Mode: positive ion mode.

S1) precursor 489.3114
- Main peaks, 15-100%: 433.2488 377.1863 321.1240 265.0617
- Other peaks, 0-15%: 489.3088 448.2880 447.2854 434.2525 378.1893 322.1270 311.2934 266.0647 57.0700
C29H46O4P+; most likely C29H45O4P as [M+H]+. No structure assigned. Class: Organic phosphoric acids and derivatives. Retention time: 566 s.
Ranked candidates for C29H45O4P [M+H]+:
- bis(2,4-ditert-butylphenyl) methyl phosphate, COP(=O)(Oc1ccc(C(C)(C)C)cc1C(C)(C)C)Oc1ccc(C(C)(C)C)cc1C(C)(C)C: 30%
- Cc1cc(C(C)(C)C)c(OP(=O)(O)Oc2ccc(C(C)(C)C)cc2C(C)(C)C)c(C(C)(C)C)c1 (in silico): 8%
- none of these: 62%
Annotated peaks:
- 489.3088: C29H46O4P+ precursor
- 433.2488: C25H38O4P+ (loss of C4H8)
- 377.1863: C21H30O4P+
- 321.1240: C17H22O4P+
- 265.0617: C13H14O4P+
- 57.0700: C4H9+

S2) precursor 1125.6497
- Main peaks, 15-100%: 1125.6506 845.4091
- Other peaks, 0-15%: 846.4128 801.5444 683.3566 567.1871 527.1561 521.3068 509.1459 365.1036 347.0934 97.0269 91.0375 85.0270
No annotation. Retention time: 562 s.

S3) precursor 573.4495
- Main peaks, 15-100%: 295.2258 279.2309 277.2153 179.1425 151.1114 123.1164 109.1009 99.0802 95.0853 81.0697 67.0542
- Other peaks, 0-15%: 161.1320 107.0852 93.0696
Best ion formula, uncertain: C36H61O5+. Retention time: 568 s.
Annotated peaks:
- 295.2258: C18H31O3+
- 279.2309: C18H31O2+
- 277.2153: C18H29O2+
- 179.1425: C12H19O+
- 161.1320: C12H17+
- 151.1114: C10H15O+
- 123.1164: C9H15+
- 109.1009: C8H13+
- 107.0852: C8H11+
- 99.0802: C6H11O+
- 95.0853: C7H11+
- 93.0696: C7H9+
- 81.0697: C6H9+
- 67.0542: C5H7+

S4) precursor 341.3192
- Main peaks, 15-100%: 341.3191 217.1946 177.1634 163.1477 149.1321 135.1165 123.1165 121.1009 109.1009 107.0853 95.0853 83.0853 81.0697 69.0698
The ion is C25H41+. Retention time: 555 s.
Annotated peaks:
- 341.3191: C25H41+ precursor
- 217.1946: C16H25+
- 177.1634: C13H21+
- 163.1477: C12H19+
- 149.1321: C11H17+
- 135.1165: C10H15+
- 123.1165: C9H15+
- 109.1009: C8H13+
- 107.0853: C8H11+
- 95.0853: C7H11+
- 83.0853: C6H11+
- 81.0697: C6H9+
- 69.0698: C5H9+

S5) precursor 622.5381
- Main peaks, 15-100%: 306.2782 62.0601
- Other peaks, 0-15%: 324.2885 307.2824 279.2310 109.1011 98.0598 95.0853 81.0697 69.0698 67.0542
The ion is C38H72NO5+. Class: Fatty Acyls. Retention time: 574 s.
Annotated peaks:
- 324.2885: C20H38NO2+
- 306.2782: C20H36NO+
- 95.0853: C7H11+
- 81.0697: C6H9+
- 62.0601: C2H8NO+

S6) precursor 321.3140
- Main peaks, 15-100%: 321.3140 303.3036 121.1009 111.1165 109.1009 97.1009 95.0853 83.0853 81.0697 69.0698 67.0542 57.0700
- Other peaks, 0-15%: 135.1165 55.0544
The ion is C22H41O+. Class: Fatty Acyls. Retention time: 558 s.
Annotated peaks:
- 321.3140: C22H41O+ precursor
- 303.3036: C22H39+ (loss of H2O)
- 135.1165: C10H15+
- 111.1165: C8H15+
- 109.1009: C8H13+
- 97.1009: C7H13+
- 95.0853: C7H11+
- 83.0853: C6H11+
- 81.0697: C6H9+
- 69.0698: C5H9+
- 67.0542: C5H7+
- 57.0700: C4H9+
- 55.0544: C4H7+

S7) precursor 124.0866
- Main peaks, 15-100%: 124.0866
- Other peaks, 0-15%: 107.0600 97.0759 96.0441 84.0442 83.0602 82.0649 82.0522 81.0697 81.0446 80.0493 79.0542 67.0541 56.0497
The ion is C6H10N3+. Class: Diazines. Retention time: 571 s.
Annotated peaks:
- 124.0866: C6H10N3+ precursor
- 107.0600: C6H7N2+ (loss of NH3)
- 97.0759: C5H9N2+ (loss of HCN)
- 83.0602: C4H7N2+ (loss of C2H3N)
- 82.0649: C5H8N+ (loss of CH2N2)
- 81.0446: C4H5N2+ (loss of C2H5N)
- 80.0493: C5H6N+ (loss of CH4N2)
- 67.0541: C5H7+ (loss of CH3N3)
- 56.0497: C3H6N+ (loss of C3H4N2)

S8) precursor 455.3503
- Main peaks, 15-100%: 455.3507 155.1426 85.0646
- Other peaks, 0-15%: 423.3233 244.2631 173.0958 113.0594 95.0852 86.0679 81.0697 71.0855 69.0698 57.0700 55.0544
The ion is C30H47O3+. Retention time: 571 s.
Annotated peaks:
- 455.3507: C30H47O3+ precursor
- 423.3233: C29H43O2+ (loss of CH4O)
- 155.1426: C10H19O+
- 113.0594: C6H9O2+
- 95.0852: C7H11+
- 85.0646: C5H9O+
- 81.0697: C6H9+
- 69.0698: C5H9+
- 55.0544: C4H7+

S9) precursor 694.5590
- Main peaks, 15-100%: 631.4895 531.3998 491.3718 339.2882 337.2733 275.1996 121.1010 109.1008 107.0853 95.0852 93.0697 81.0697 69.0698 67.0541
Best ion formula, uncertain: C41H76NO7+. Retention time: 571 s.
Annotated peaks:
- 631.4895: C39H67O6+ (loss of C2H9NO)
- 491.3718: C30H51O5+
- 339.2882: C21H39O3+
- 337.2733: C21H37O3+
- 275.1996: C18H27O2+
- 109.1008: C8H13+
- 107.0853: C8H11+
- 95.0852: C7H11+
- 93.0697: C7H9+
- 81.0697: C6H9+
- 69.0698: C5H9+
- 67.0541: C5H7+

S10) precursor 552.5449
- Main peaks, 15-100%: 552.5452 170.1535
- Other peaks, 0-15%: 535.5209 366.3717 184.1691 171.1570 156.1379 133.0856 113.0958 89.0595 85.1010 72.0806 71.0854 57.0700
C34H70N3O2+; most likely C34H69N3O2 as [M+H]+. No structure assigned. Class: Fatty Acyls. Retention time: 565 s.
Ranked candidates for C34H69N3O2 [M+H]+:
- CCCCCCCCCCCCCCCCCCCC(=O)NCCCCNCCCNC(=O)CCCCCC (in silico): 12%
- none of these: 88%
Annotated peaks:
- 552.5452: C34H70N3O2+ precursor
- 366.3717: C24H48NO+
- 184.1691: C11H22NO+
- 170.1535: C10H20NO+
- 156.1379: C9H18NO+
- 113.0958: C7H13O+
- 57.0700: C4H9+

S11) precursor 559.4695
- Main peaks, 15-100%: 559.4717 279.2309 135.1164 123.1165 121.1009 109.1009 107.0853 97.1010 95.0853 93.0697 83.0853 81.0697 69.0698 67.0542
Best ion formula, uncertain: C36H63O4+. Retention time: 574 s.
Annotated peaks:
- 559.4717: C36H63O4+ precursor
- 279.2309: C18H31O2+
- 135.1164: C10H15+
- 123.1165: C9H15+
- 109.1009: C8H13+
- 107.0853: C8H11+
- 97.1010: C7H13+
- 95.0853: C7H11+
- 93.0697: C7H9+
- 83.0853: C6H11+
- 81.0697: C6H9+
- 69.0698: C5H9+
- 67.0542: C5H7+

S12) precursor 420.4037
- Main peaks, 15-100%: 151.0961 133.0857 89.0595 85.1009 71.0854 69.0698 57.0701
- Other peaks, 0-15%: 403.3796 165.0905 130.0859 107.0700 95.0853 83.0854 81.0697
C24H54NO4+; most likely C24H50O4 as [M+NH4]+. No structure assigned. Class: Organooxygen compounds. Retention time: 571 s.
Ranked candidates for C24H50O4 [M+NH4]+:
- 2-[2-(2-octadecoxyethoxy)ethoxy]ethanol, CCCCCCCCCCCCCCCCCCOCCOCCOCCO: 46%
- CC(C)CCCCCCCCCCCCCCCOCCOCCOCCO (in silico): 6%
- none of these: 48%
Annotated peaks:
- 151.0961: C6H15O4+
- 107.0700: C4H11O3+
- 95.0853: C7H11+
- 85.1009: C6H13+
- 83.0854: C6H11+
- 81.0697: C6H9+
- 71.0854: C5H11+
- 69.0698: C5H9+
- 57.0701: C4H9+

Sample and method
Source: Alternaria
Instrument: Q Exactive
Study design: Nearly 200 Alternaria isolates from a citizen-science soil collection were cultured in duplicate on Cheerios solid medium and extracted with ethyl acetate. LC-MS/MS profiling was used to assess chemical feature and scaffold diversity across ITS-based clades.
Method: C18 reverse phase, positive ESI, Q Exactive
Material: fungal culture extract
Extract: ethyl acetate
Time: 3 weeks
Dataset: Chemical and Genetic Fungal Diversity
